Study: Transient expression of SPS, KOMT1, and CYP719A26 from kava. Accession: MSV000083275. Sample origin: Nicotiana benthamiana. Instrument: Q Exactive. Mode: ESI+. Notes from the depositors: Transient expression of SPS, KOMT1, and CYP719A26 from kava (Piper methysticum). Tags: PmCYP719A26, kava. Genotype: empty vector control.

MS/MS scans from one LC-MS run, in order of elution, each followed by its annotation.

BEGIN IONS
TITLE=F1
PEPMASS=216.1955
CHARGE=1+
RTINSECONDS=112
76.0756 288 C3H10NO+ (loss of C9H16O)
84.0807 22 C5H10N+ (loss of C7H16O2)
85.0647 36 C5H9O+ (loss of C7H17NO)
86.0962 28
116.1068 532 C6H14NO+ (loss of C6H12O)
169.9822 26
216.1954 999 precursor
END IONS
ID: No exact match. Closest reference: 4-Hydroxy-1-(2-hydroxyethyl)-2,2,6,6-tetramethylpiperidine, CC1(C)CC(O)CC(C)(C)N1CCO ([M+H]+ 202.1802), shifted by +14.0157 (+CH2). 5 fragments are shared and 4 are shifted. Formula C12H25NO2, [M+H]+. The link is tentative.

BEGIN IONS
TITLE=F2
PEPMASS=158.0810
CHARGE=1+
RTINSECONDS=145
70.0651 999 C4H8N+ (loss of C3H4O3)
97.0075 41
106.9919 66
112.0755 893 C6H10NO+ (loss of CH2O2)
112.1117 77
116.0704 345 C5H10NO2+ (loss of C2H2O)
125.0024 129
140.0701 44 C7H10NO2+ (loss of H2O)
158.0809 184 precursor
END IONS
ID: Ion formula C7H12NO3+; adduct and structure open. Likely class: Carboxylic acids and derivatives.

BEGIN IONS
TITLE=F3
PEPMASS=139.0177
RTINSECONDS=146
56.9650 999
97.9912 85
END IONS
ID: Not annotated.

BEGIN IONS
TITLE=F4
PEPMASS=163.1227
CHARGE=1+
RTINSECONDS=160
105.0697 999 C8H9+ (loss of C2H6N2)
106.0649 55 C7H8N+ (loss of C3H7N)
122.0962 183 C8H12N+ (loss of C2H3N)
130.0649 84
132.0806 199 C9H10N+ (loss of CH5N)
163.1227 356 precursor
END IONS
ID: C10H15N2+; most likely C10H14N2 as [M+H]+. No structure assigned. Likely class: Benzene and substituted derivatives.
Possible structures for C10H14N2 [M+H]+ (probability): N'-(2,4-Dimethylphenyl)-N-methylformamidine, CN=CNc1ccc(C)cc1C (0.26); N'-(2-phenylethyl)ethanimidamide, CC(N)=NCCc1ccccc1 (0.07); CN=CNCCc1ccccc1 (in silico) (0.03); something else (0.64)

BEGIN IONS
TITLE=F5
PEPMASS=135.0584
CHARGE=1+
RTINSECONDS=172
71.0290 31
71.0602 41 C3H7N2+ (loss of CH4OS)
73.0647 252 C4H9O+ (loss of H2N2S)
76.0214 306 C2H6NS+ (loss of C2H5NO)
85.0759 108 C4H9N2+ (loss of H2OS)
89.0594 32
90.0007 999 C2H4NOS+ (loss of C2H7N)
94.0320 112 C2H8NOS+ (loss of C2H3N)
113.9634 87
131.9742 51
135.0584 553 precursor
END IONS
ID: C4H11N2OS+; most likely C4H10N2OS as [M+H]+. No structure assigned.
